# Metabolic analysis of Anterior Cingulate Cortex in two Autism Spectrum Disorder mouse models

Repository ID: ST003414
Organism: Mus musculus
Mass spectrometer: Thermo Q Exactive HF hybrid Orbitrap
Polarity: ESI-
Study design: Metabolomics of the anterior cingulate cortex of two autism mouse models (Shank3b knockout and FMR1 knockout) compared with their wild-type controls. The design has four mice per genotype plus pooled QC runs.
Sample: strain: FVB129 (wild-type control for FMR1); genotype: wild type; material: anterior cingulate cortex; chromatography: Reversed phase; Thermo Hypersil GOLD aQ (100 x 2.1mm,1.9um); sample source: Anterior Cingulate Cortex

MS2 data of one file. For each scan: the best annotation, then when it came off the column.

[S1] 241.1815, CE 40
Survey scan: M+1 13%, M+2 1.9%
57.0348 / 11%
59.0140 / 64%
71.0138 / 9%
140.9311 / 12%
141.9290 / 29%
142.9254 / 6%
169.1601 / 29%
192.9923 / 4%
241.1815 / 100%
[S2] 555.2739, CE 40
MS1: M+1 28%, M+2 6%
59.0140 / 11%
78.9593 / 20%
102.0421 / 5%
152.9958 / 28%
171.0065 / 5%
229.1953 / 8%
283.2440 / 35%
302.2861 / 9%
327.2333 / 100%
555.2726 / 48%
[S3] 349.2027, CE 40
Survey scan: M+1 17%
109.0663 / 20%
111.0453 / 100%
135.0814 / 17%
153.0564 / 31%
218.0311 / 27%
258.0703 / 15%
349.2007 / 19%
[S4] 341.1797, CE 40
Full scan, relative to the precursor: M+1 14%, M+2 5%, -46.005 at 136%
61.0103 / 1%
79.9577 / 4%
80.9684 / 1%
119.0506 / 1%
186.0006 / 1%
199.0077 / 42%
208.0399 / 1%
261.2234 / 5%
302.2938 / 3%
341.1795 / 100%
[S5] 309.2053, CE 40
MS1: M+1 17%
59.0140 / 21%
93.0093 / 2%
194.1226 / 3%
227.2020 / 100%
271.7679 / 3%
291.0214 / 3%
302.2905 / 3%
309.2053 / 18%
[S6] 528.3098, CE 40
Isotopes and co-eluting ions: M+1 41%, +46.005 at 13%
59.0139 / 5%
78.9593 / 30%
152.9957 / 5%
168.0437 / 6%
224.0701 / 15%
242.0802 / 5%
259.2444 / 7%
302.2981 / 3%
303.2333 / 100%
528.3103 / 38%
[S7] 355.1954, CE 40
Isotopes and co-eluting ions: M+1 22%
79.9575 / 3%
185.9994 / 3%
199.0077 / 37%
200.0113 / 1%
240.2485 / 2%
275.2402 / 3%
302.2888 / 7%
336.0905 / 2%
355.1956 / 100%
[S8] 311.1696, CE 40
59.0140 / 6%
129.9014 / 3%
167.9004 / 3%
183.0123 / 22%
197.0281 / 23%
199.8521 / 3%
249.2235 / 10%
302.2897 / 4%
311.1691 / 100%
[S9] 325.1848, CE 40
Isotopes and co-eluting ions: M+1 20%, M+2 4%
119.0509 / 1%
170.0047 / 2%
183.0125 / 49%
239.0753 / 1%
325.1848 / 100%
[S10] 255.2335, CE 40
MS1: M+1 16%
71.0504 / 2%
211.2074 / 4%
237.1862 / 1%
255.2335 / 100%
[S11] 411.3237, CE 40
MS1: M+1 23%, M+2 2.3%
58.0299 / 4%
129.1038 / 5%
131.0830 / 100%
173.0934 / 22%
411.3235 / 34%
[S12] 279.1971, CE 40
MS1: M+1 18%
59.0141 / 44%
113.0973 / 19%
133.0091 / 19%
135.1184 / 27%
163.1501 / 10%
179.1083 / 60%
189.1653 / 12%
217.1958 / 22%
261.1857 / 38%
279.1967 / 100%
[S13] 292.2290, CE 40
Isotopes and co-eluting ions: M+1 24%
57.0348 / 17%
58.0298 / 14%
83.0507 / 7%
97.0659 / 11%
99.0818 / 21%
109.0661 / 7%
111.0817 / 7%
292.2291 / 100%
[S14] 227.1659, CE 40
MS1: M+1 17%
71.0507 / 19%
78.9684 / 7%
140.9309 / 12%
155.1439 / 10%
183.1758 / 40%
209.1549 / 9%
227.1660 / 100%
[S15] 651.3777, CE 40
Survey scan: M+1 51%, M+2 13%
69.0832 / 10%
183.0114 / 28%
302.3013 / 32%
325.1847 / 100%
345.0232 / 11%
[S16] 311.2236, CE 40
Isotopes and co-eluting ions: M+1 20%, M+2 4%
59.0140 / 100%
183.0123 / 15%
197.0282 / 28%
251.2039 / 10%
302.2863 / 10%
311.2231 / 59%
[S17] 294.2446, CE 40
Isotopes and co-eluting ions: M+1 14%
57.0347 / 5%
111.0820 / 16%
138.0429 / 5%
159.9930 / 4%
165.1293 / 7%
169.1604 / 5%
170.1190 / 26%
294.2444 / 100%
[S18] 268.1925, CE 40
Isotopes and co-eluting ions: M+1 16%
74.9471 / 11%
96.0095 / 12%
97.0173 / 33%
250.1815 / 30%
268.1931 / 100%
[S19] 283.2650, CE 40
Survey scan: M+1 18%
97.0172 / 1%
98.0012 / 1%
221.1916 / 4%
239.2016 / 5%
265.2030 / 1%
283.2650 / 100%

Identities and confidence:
S1 (241.1815): Ion C14H25O3-, likely [M-H]- of C14H26O3; structure open. tR 13.05 min.
Peak formulas, by exact mass: 57.0348: C3H5O- loss of C11H20O2 | 59.0140: C2H3O2- loss of C12H22O | 71.0138: C3H3O2- loss of C11H22O | 169.1601: C11H21O- loss of C3H4O2 | 241.1815: C14H25O3- (precursor)
Candidates for C14H26O3 [M-H]-, with the chance of each: 5-oxotetradecanoic acid, CCCCCCCCCC(=O)CCCC(=O)O: 0.48 | 4,8-dimethyl-7-oxododecanoic acid, CCCCC(C)C(=O)CCC(C)CCC(=O)O: 0.09 | not listed: 0.43
S2 (555.2739): [M-H]- of C28H45O9P. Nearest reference: LPG 22:6; the fit is partial. Double-bond position and branching are not determined. tR 14.32 min.
Peak formulas, by exact mass: 78.9593: O3P- | 152.9958: C3H6O5P- | 171.0065: C3H8O6P- | 283.2440: C21H31- | 327.2333: C22H31O2- | 555.2726: C28H44O9P- (precursor)
S3 (349.2027): Ion C20H29O5-, likely [M-H]- of C20H30O5; structure open. tR 12.69 min.
Peak formulas, by exact mass: 109.0663: C7H9O- | 111.0453: C6H7O2- | 135.0814: C9H11O- | 153.0564: C8H9O3- loss of C12H20O2 | 349.2007: C20H29O5- (precursor)
S4 (341.1797): Composition C18H29O4S-; not identified further. tR 14.36 min.
Peak formulas, by exact mass: 199.0077: C8H7O4S- loss of C10H22 | 261.2234: C18H29O- loss of SO3 | 341.1795: C18H29O4S- (precursor)
S5 (309.2053): Ion C16H30NaO4-, likely [M-H+HCOONa]- of C15H30O2; structure open. Another ion of the same compound would help confirm this. tR 14.39 min.
Peak formulas, by exact mass: 59.0140: C2H3O2- | 227.2020: C14H27O2- loss of C2H3NaO2 | 309.2053: C16H30NaO4- (precursor)
S6 (528.3098): Ion C27H47NO7P-, likely [M-H]- of C27H48NO7P; structure open. Likely class: Glycerophospholipids. tR 14.53 min.
Peak formulas, by exact mass: 59.0139: C2H3O2- | 78.9593: O3P- | 152.9957: C3H6O5P- | 168.0437: C4H11NO4P- | 224.0701: C7H15NO5P- | 242.0802: C7H17NO6P- | 259.2444: C19H31- | 303.2333: C20H31O2- | 528.3103: C27H47NO7P- (precursor)
S7 (355.1954): Ion C19H31O4S-, likely [M-H]- of C19H32O4S; structure open. tR 14.60 min.
Peak formulas, by exact mass: 199.0077: C8H7O4S- loss of C11H24 | 355.1956: C19H31O4S- (precursor)
S8 (311.1696): Ion C17H27O3S-, likely [M-H]- of C17H28O3S; structure open. tR 13.82 min.
Peak formulas, by exact mass: 59.0140: C2H3O2- | 183.0123: C8H7O3S- loss of C9H20 | 197.0281: C9H9O3S- loss of C8H18 | 311.1691: C17H27O3S- (precursor)
Candidates for C17H28O3S [M-H]-, with the chance of each: 4-undecan-3-ylbenzenesulfonic acid, CCCCCCCCC(CC)c1ccc(S(=O)(=O)O)cc1: 0.05 | 4-undecan-4-ylbenzenesulfonic acid, CCCCCCCC(CCC)c1ccc(S(=O)(=O)O)cc1 (in silico): 0.04 | C11-LAS, CCCCCCC(CCCC)c1ccc(S(=O)(=O)O)cc1: 0.03 | not listed: 0.88
S9 (325.1848): Composition C18H29O3S-; not identified further. tR 14.33 min.
Peak formulas, by exact mass: 183.0125: C8H7O3S- loss of C10H22 | 325.1848: C18H29O3S- (precursor)
S10 (255.2335): Composition C16H31O2-; not identified further. tR 13.75 min.
Peak formulas, by exact mass: 71.0504: C4H7O- loss of C12H24O | 211.2074: C14H27O- loss of C2H4O | 255.2335: C16H31O2- (precursor)
S11 (411.3237): Ion C23H43N2O4-, likely [M-H]- of C23H44N2O4; structure open. tR 14.32 min.
Peak formulas, by exact mass: 129.1038: C6H13N2O- | 131.0830: C5H11N2O2- | 173.0934: C7H13N2O3- | 411.3235: C23H43N2O4- (precursor)
S12 (279.1971): Lipid FA 17:3;O (C17H28O3, [M-H]-), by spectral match. tR 12.83 min.
Peak formulas, by exact mass: 59.0141: C2H3O2- | 113.0973: C7H13O- loss of C10H14O2 | 135.1184: C10H15- loss of C7H12O3 | 163.1501: C12H19- loss of C5H8O3 | 179.1083: C11H15O2- loss of C6H12O | 189.1653: C14H21- loss of C3H6O3 | 217.1958: C16H25- loss of CH2O3 | 279.1967: C17H27O3- (precursor)
S13 (292.2290): Composition C18H30NO2-; not identified further. tR 13.20 min.
Peak formulas, by exact mass: 57.0348: C3H5O- | 58.0298: C2H4NO- | 83.0507: C5H7O- | 97.0659: C6H9O- loss of C12H21NO | 99.0818: C6H11O- loss of C12H19NO | 109.0661: C7H9O- loss of C11H21NO | 111.0817: C7H11O- loss of C11H19NO | 292.2291: C18H30NO2- (precursor)
S14 (227.1659): Ion C13H23O3-, likely [M-H]- of C13H24O3; structure open. tR 12.92 min.
Peak formulas, by exact mass: 71.0507: C4H7O- loss of C9H16O2 | 155.1439: C10H19O- loss of C3H4O2 | 183.1758: C12H23O- loss of CO2 | 209.1549: C13H21O2- loss of H2O | 227.1660: C13H23O3- (precursor)
Candidates for C13H24O3 [M-H]-, with the chance of each: 11-oxotridecanoic acid, CCC(=O)CCCCCCCCCC(=O)O: 0.23 | 4-oxotridecanoic acid, CCCCCCCCCC(=O)CCC(=O)O: 0.11 | 10-keto tridecanoic acid, CCCC(=O)CCCCCCCCC(=O)O: 0.04 | 12-keto tridecanoic acid, CC(=O)CCCCCCCCCCC(=O)O: 0.03 | not listed: 0.59
S15 (651.3777): Composition C36H59O6S2-; not identified further. Another ion of the same compound would help confirm this. tR 14.35 min.
Peak formulas, by exact mass: 325.1847: C18H29O3S-
S16 (311.2236): Composition C18H31O4-; not identified further. tR 13.77 min.
Peak formulas, by exact mass: 59.0140: C2H3O2- | 311.2231: C18H31O4- (precursor)
S17 (294.2446): Ion formula probably C18H32NO2-. tR 13.85 min.
Peak formulas, by exact mass: 57.0347: C3H5O- | 111.0820: C7H11O- loss of C11H21NO | 165.1293: C11H17O- loss of C7H15NO | 169.1604: C11H21O- loss of C7H11NO | 170.1190: C9H16NO2- loss of C9H16 | 294.2444: C18H32NO2- (precursor)
S18 (268.1925): Composition C15H26NO3-; not identified further. tR 12.69 min.
Peak formulas, by exact mass: 96.0095: C4H2NO2- loss of C11H24O | 97.0173: C4H3NO2-• | 250.1815: C15H24NO2- loss of H2O | 268.1931: C15H26NO3- (precursor)
S19 (283.2650): Composition C18H35O2-; not identified further. Likely class: Fatty Acyls. May be an in-source fragment. tR 13.03 min.
Peak formulas, by exact mass: 221.1916: C15H25O- loss of C3H10O | 239.2016: C15H27O2- loss of C3H8 | 283.2650: C18H35O2- (precursor)
